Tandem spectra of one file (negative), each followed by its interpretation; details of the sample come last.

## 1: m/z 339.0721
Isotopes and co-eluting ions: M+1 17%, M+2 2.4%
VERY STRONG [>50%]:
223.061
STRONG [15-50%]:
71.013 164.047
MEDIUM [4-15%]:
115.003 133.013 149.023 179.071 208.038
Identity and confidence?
Level 2: Sinapoyl malate | C15H16O9 | [M-H]- | COc1cc(C=CC(=O)OC(CC(=O)O)C(=O)O)cc(OC)c1O. Compound class: Phenylpropanoids and polyketides > Cinnamic acids and derivatives. RT = 6.2 min Energy setting: 30.
Assigned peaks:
- m/z 71.013 C3H3O2-
- m/z 115.003 C4H3O4-
- m/z 133.013 C4H5O5-
- m/z 149.023 C8H5O3-
- m/z 179.071 C10H11O3-
- m/z 223.061 C11H11O5-

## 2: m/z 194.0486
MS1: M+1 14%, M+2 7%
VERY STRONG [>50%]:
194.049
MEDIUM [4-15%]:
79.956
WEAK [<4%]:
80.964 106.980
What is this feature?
C6H13NO4S, seen as [M-H]-; assigned to MES, O=S(=O)(O)CCN1CCOCC1. RT = 6.2 min Energy setting: 30.
Assigned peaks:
- m/z 80.964 HO3S-
- m/z 106.980 C2H3O3S- loss of C4H9NO
- m/z 194.049 C6H12NO4S- (precursor)
Structure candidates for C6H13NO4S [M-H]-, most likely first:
- MES, O=S(=O)(O)CCN1CCOCC1 (0.91)
- other (0.09)

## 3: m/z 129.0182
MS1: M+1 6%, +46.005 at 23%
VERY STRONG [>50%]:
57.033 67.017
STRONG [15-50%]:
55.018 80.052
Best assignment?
Composition C5H5O4-; not identified further. RT = 6.2 min Energy setting: 30.
Assigned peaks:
- m/z 55.018 C3H3O- loss of C2H2O3
- m/z 57.033 C3H5O- loss of C2O3
- m/z 67.017 C4H3O- loss of CH2O3

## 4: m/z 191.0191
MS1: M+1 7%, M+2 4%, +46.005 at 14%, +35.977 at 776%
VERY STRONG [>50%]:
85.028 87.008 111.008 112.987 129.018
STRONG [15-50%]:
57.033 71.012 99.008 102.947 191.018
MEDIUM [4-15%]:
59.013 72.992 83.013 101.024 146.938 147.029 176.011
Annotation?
Composition C6H7O7-; not identified further. RT = 6.2 min Energy setting: 30.
Assigned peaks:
- m/z 57.033 C3H5O-
- m/z 59.013 C2H3O2-
- m/z 71.012 C3H3O2-
- m/z 72.992 C2HO3-
- m/z 83.013 C4H3O2-
- m/z 85.028 C4H5O2-
- m/z 87.008 C3H3O3-
- m/z 99.008 C4H3O3- loss of C2H4O4
- m/z 101.024 C4H5O3- loss of C2H2O4
- m/z 111.008 C5H3O3- loss of CH4O4
- m/z 112.987 C4HO4- loss of C2H6O3
- m/z 129.018 C5H5O4- loss of CH2O3
- m/z 147.029 C5H7O5- loss of CO2
- m/z 191.018 C6H7O7- (precursor)

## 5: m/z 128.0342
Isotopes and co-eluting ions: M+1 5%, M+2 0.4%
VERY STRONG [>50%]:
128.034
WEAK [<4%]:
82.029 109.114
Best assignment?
Composition C5H6NO3-; not identified further. RT = 6.2 min Energy setting: 30.
Assigned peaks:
- m/z 82.029 C4H4NO- loss of CH2O2
- m/z 128.034 C5H6NO3- (precursor)

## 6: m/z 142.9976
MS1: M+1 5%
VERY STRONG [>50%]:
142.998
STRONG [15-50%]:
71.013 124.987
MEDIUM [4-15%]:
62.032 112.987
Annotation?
Composition C5H3O5-; not identified further. RT = 6.2 min Energy setting: 30.
Assigned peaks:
- m/z 71.013 C3H3O2- loss of C2O3
- m/z 112.987 C4HO4- loss of CH2O
- m/z 142.998 C5H3O5- (precursor)

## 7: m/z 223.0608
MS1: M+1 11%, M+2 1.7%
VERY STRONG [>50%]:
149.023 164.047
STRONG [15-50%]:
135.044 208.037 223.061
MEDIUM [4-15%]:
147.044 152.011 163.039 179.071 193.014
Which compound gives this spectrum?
[M-H]- of Sinapic acid (C11H12O5); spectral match. COc1cc(C=CC(=O)O)cc(OC)c1O. Class: Phenylpropanoids and polyketides / Cinnamic acids and derivatives. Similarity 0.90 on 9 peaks. Co-elutes with scan 1, which gives this ion as a fragment: possibly formed in the source. RT = 6.2 min Energy setting: 30.
Assigned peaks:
- m/z 135.044 C8H7O2- loss of C3H4O3
- m/z 149.023 C8H5O3- loss of C3H6O2
- m/z 163.039 C9H7O3- coumarate
- m/z 179.071 C10H11O3- loss of CO2
- m/z 193.014 C9H5O5- loss of C2H6
- m/z 223.061 C11H11O5- (precursor)

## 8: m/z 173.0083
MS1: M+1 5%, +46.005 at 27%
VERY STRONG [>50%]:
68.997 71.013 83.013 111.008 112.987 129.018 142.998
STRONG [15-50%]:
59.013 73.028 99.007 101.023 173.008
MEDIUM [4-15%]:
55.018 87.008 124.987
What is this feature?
Composition C6H5O6-; not identified further. RT = 6.2 min Energy setting: 30.
Assigned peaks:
- m/z 55.018 C3H3O-
- m/z 59.013 C2H3O2-
- m/z 68.997 C3HO2-
- m/z 71.013 C3H3O2-
- m/z 73.028 C3H5O2- loss of C3O4
- m/z 83.013 C4H3O2- loss of C2H2O4
- m/z 87.008 C3H3O3- loss of C3H2O3
- m/z 99.007 C4H3O3- loss of C2H2O3
- m/z 101.023 C4H5O3- loss of C2O3
- m/z 111.008 C5H3O3- loss of CH2O3
- m/z 112.987 C4HO4- loss of C2H4O2
- m/z 129.018 C5H5O4- loss of CO2
- m/z 142.998 C5H3O5- loss of CH2O
- m/z 173.008 C6H5O6- (precursor)

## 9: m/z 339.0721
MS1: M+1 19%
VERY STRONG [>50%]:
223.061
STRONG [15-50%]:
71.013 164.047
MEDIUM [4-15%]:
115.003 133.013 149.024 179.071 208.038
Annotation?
Sinapoyl malate, C15H16O9, [M-H]-, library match (level 2). SMILES COc1cc(C=CC(=O)OC(CC(=O)O)C(=O)O)cc(OC)c1O Stereochemistry is not determined. RT = 6.2 min Energy setting: 30.
Assigned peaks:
- m/z 71.013 C3H3O2-
- m/z 115.003 C4H3O4-
- m/z 133.013 C4H5O5-
- m/z 149.024 C8H5O3-
- m/z 179.071 C10H11O3-
- m/z 223.061 C11H11O5-

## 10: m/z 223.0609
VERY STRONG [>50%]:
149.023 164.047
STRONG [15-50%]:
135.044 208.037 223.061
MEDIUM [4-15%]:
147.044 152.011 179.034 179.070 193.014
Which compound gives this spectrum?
Putatively Sinapic acid (C11H12O5, [M-H]-): COc1cc(C=CC(=O)O)cc(OC)c1O. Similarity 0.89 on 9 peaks. Co-elutes with scan 9, which gives this ion as a fragment: possibly formed in the source. RT = 6.3 min Energy setting: 30.
Assigned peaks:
- m/z 135.044 C8H7O2- loss of C3H4O3
- m/z 149.023 C8H5O3- loss of C3H6O2
- m/z 179.070 C10H11O3- loss of CO2
- m/z 193.014 C9H5O5- loss of C2H6
- m/z 223.061 C11H11O5- (precursor)

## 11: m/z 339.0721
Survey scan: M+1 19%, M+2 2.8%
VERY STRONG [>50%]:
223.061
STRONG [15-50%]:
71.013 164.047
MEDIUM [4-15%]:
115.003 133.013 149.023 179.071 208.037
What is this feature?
Level 2: Sinapoyl malate | C15H16O9 | [M-H]- | COc1cc(C=CC(=O)OC(CC(=O)O)C(=O)O)cc(OC)c1O. RT = 6.3 min Energy setting: 30.
Assigned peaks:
- m/z 71.013 C3H3O2-
- m/z 115.003 C4H3O4-
- m/z 133.013 C4H5O5-
- m/z 149.023 C8H5O3-
- m/z 179.071 C10H11O3-
- m/z 223.061 C11H11O5-

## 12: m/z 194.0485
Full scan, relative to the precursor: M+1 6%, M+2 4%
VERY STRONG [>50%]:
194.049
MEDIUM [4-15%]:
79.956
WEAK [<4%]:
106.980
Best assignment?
C6H13NO4S, seen as [M-H]-; assigned to MES, O=S(=O)(O)CCN1CCOCC1. RT = 6.3 min Energy setting: 30.
Assigned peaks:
- m/z 106.980 C2H3O3S- loss of C4H9NO
- m/z 194.049 C6H12NO4S- (precursor)
Structure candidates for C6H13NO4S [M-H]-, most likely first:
- MES, O=S(=O)(O)CCN1CCOCC1 (0.91)
- other (0.09)

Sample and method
Organism or sample type: Arabidopsis thaliana
MS platform: Thermo Q Exactive HF hybrid Orbitrap
Preparation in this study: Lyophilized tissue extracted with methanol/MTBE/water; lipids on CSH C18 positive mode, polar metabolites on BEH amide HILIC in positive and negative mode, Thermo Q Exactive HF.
Method: HILIC amide, negative mode
Material: plant tissue
Study: Arabidopsis Nit1 knockout metabolomics
